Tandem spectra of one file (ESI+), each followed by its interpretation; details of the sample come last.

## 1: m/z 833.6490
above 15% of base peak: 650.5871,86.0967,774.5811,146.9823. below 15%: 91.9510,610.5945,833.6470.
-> C47H91N2NaO6P+; most likely C47H91N2O6P as [M+Na]+. No structure assigned. Likely class: Sphingolipids. RT = 13.0 min Collision energy 27.5.
Peak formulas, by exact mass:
- 86.0967 C5H12N+
- 146.9823 C2H5NaO4P+
- 774.5811 C44H82NNaO6P+ loss of C3H9N
- 833.6470 C47H91N2NaO6P+ precursor

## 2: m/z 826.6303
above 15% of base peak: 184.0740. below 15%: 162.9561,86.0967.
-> Ion formula C47H89NO8P+; adduct and structure open. Likely class: Glycerophospholipids. RT = 13.0 min Collision energy 27.5.
Peak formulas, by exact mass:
- 86.0967 C5H12N+
- 184.0740 C5H15NO4P+

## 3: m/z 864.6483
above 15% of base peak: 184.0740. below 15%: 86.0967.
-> [M+H]+ of PC 42:5, C50H90NO8P (rule-based lipid annotation). Sum composition; the individual chains are not resolved. RT = 13.0 min Collision energy 27.5.
Peak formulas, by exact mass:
- 184.0740 C5H15NO4P+

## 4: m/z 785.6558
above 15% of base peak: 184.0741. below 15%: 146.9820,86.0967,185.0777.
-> Lipid SM 40:2;O2 (C45H89N2O6P, [M+H]+); chains and positions are not fixed. RT = 13.1 min Collision energy 27.5.
Peak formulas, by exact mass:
- 86.0967 C5H12N+
- 184.0741 C5H15NO4P+

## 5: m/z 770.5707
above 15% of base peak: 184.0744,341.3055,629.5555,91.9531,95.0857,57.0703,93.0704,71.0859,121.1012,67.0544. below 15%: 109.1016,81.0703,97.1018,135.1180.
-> Ion formula C43H81NO8P+; adduct and structure open. Likely class: Glycerophospholipids. RT = 13.1 min Collision energy 27.5.
Peak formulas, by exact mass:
- 57.0703 C4H9+
- 67.0544 C5H7+
- 71.0859 C5H11+
- 81.0703 C6H9+
- 93.0704 C7H9+
- 95.0857 C7H11+
- 97.1018 C7H13+
- 109.1016 C8H13+
- 121.1012 C9H13+
- 135.1180 C10H15+
- 184.0744 C5H15NO4P+
- 341.3055 C21H41O3+
- 629.5555 C41H73O4+

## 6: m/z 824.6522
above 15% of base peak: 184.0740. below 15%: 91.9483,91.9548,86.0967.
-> Level 3: PC O-40:4 | C48H90NO7P | [M+H]+. RT = 13.1 min Collision energy 27.5.
Peak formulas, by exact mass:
- 86.0967 C5H12N+
- 184.0740 C5H15NO4P+

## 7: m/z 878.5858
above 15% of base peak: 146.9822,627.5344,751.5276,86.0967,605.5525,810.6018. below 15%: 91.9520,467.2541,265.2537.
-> Unknown. RT = 13.1 min Collision energy 27.5.

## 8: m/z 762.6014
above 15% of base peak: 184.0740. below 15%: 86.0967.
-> Lipid PC 34:0 (C42H84NO8P, [M+H]+); chains and positions are not fixed. RT = 13.1 min Collision energy 27.5.
Peak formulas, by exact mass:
- 184.0740 C5H15NO4P+

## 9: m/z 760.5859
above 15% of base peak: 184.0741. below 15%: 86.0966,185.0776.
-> Lipid: PC 34:1 (C42H82NO8P, [M+H]+). RT = 13.2 min Collision energy 27.5.
Peak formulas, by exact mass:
- 184.0741 C5H15NO4P+

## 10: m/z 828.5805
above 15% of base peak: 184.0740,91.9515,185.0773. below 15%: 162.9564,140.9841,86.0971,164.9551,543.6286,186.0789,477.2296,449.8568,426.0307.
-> Unassigned. RT = 13.2 min Collision energy 27.5.

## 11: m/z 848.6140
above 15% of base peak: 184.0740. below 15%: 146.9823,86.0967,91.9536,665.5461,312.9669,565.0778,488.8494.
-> C49H87NO8P+; most likely C49H86NO8P as [M+H]+. No structure assigned. Likely class: Glycerophospholipids. RT = 13.2 min Collision energy 27.5.
Peak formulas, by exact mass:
- 86.0967 C5H12N+
- 184.0740 C5H15NO4P+

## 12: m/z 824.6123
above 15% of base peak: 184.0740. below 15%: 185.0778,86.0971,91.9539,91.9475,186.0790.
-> C47H87NO8P+; most likely C47H86NO8P as [M+H]+. No structure assigned. Likely class: Glycerophospholipids. RT = 13.2 min Collision energy 27.5.
Peak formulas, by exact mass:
- 86.0971 C5H12N+
- 184.0740 C5H15NO4P+

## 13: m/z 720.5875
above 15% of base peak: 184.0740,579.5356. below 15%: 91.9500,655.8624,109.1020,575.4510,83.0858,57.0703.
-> [M+H]+ of PC O-32:0, C40H82NO7P (rule-based lipid annotation). Sum composition; the individual chains are not resolved. RT = 13.2 min Collision energy 27.5.
Peak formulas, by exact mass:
- 57.0703 C4H9+
- 83.0858 C6H11+
- 109.1020 C8H13+
- 184.0740 C5H15NO4P+
- 579.5356 C37H71O4+

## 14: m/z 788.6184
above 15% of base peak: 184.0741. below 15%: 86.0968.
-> C44H87NO8P+; most likely C44H86NO8P as [M+H]+. No structure assigned. Likely class: Glycerophospholipids. RT = 13.3 min Collision energy 27.5.
Peak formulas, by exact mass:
- 184.0741 C5H15NO4P+

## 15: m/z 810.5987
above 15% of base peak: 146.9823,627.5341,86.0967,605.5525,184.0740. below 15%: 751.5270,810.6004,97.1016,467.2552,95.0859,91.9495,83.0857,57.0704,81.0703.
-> Lipid PC 36:1 (C44H86NO8P, [M+Na]+); chains and positions are not fixed. Another ion of the same compound would help confirm this. RT = 13.3 min Collision energy 27.5.
Peak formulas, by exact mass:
- 86.0967 C5H12N+
- 146.9823 C2H5NaO4P+
- 751.5270 C41H77NaO8P+ loss of C3H9N
- 810.6004 C44H86NNaO8P+ precursor

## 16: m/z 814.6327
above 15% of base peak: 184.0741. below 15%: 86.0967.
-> C46H89NO8P+; most likely C46H88NO8P as [M+H]+. No structure assigned. Likely class: Glycerophospholipids. RT = 13.3 min Collision energy 27.5.
Peak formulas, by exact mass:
- 184.0741 C5H15NO4P+

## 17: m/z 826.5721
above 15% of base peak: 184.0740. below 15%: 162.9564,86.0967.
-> Lipid PC 36:1 (C44H86NO8P, [M+K]+); chains and positions are not fixed. Another ion of the same compound would help confirm this. RT = 13.3 min Collision energy 27.5.
Peak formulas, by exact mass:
- 86.0967 C5H12N+
- 162.9564 C2H5KO4P+

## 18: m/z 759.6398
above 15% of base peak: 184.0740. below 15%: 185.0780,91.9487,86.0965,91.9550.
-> Lipid SM 38:1;O2 (C43H87N2O6P, [M+H]+); chains and positions are not fixed. RT = 13.3 min Collision energy 27.5.
Peak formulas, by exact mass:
- 86.0965 C5H12N+
- 184.0740 C5H15NO4P+

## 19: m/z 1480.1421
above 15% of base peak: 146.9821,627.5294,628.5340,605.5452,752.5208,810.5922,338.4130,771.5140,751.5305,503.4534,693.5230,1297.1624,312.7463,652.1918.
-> No annotation. RT = 13.3 min Collision energy 27.5.

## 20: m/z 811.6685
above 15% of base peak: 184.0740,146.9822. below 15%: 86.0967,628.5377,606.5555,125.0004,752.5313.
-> Lipid SM 42:3;O2 (C47H91N2O6P, [M+H]+); chains and positions are not fixed. RT = 13.3 min Collision energy 27.5.
Peak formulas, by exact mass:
- 86.0967 C5H12N+
- 184.0740 C5H15NO4P+

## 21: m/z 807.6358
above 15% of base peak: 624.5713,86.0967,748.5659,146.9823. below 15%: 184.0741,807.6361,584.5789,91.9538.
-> Lipid SM 40:2;O2 (C45H89N2O6P, [M+Na]+); chains and positions are not fixed. RT = 13.3 min Collision energy 27.5.
Peak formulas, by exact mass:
- 86.0967 C5H12N+
- 146.9823 C2H5NaO4P+
- 748.5659 C42H80NNaO6P+ loss of C3H9N
- 807.6361 C45H89N2NaO6P+ precursor

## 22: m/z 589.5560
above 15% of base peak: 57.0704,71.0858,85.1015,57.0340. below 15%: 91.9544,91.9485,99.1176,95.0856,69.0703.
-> Ion formula C39H73O3+; adduct and structure open. RT = 13.3 min Collision energy 27.5.
Peak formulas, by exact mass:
- 57.0340 C3H5O+
- 57.0704 C4H9+
- 69.0703 C5H9+
- 71.0858 C5H11+
- 85.1015 C6H13+
- 95.0856 C7H11+
- 99.1176 C7H15+

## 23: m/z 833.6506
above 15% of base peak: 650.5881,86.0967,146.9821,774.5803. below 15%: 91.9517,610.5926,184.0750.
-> C47H91N2NaO6P+; most likely C47H91N2O6P as [M+Na]+. No structure assigned. Likely class: Sphingolipids. RT = 13.4 min Collision energy 27.5.
Peak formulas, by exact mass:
- 86.0967 C5H12N+
- 146.9821 C2H5NaO4P+
- 774.5803 C44H82NNaO6P+ loss of C3H9N

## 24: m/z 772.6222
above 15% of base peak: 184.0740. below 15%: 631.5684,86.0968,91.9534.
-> [M+H]+ of PC O-36:2, C44H86NO7P (rule-based lipid annotation). RT = 13.4 min Collision energy 27.5.
Peak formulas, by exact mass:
- 184.0740 C5H15NO4P+
- 631.5684 C41H75O4+

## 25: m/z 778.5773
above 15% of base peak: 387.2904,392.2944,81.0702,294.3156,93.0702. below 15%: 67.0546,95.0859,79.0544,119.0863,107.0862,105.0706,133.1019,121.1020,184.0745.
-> Ion formula C45H81NO7P+; adduct and structure open. RT = 13.4 min Collision energy 27.5.
Peak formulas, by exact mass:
- 67.0546 C5H7+
- 79.0544 C6H7+
- 81.0702 C6H9+
- 93.0702 C7H9+
- 95.0859 C7H11+
- 105.0706 C8H9+
- 107.0862 C8H11+
- 119.0863 C9H11+
- 121.1020 C9H13+
- 133.1019 C10H13+
- 184.0745 C5H15NO4P+
- 294.3156 C20H40N+
- 387.2904 C25H39O3+

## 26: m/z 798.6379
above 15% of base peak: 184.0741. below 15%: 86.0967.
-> C46H89NO7P+; most likely C46H88NO7P as [M+H]+. No structure assigned. Likely class: Glycerophospholipids. RT = 13.4 min Collision energy 27.5.
Peak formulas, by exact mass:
- 184.0741 C5H15NO4P+

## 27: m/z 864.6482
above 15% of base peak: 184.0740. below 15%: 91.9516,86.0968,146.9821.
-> C50H91NO8P+; most likely C50H90NO8P as [M+H]+. No structure assigned. Likely class: Glycerophospholipids. RT = 13.4 min Collision energy 27.5.
Peak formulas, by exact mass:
- 86.0968 C5H12N+
- 184.0740 C5H15NO4P+

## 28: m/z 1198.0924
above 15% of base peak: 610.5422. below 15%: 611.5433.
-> No confident match or formula. RT = 13.4 min Collision energy 27.5.

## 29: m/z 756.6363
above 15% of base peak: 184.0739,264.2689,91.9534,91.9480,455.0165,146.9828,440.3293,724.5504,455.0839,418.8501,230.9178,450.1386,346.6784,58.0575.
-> HexCer 18:1;O2/20:0, C44H85NO8, [M+H]+; hexosylceramide by its class-specific fragments. RT = 13.4 min Collision energy 27.5.
Peak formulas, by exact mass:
- 264.2689 C18H34N+

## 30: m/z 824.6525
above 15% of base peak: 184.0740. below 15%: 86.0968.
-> Lipid: PC O-40:4 (C48H90NO7P, [M+H]+). RT = 13.5 min Collision energy 27.5.
Peak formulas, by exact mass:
- 86.0968 C5H12N+
- 184.0740 C5H15NO4P+

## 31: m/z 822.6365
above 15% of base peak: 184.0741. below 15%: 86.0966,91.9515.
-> [M+H]+ of PC O-40:5, C48H88NO7P (rule-based lipid annotation). RT = 13.5 min Collision energy 27.5.
Peak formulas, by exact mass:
- 86.0966 C5H12N+
- 184.0741 C5H15NO4P+

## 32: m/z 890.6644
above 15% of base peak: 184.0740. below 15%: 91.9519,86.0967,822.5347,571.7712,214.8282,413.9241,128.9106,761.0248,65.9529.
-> PC 44:6, C52H92NO8P, [M+H]+; phosphatidylcholine by its class-specific fragments. RT = 13.5 min Collision energy 27.5.
Peak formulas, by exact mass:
- 86.0967 C5H12N+
- 184.0740 C5H15NO4P+

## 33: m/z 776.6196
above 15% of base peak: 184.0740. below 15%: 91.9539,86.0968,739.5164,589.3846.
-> Fragments are those of a phosphatidylcholine. Mass fits PC 35:0, C43H86NO8P, as [M+H]+. RT = 13.5 min Collision energy 27.5.
Peak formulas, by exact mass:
- 86.0968 C5H12N+
- 184.0740 C5H15NO4P+

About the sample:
Acquired on: Thermo Q Exactive Orbitrap
Run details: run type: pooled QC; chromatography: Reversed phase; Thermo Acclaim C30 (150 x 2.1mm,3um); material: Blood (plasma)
Project: Diet modulates the protective effects of dimethyl fumarate mediated by the immunometabolic neutrophil receptor HCA2 - Lipidomics
Repository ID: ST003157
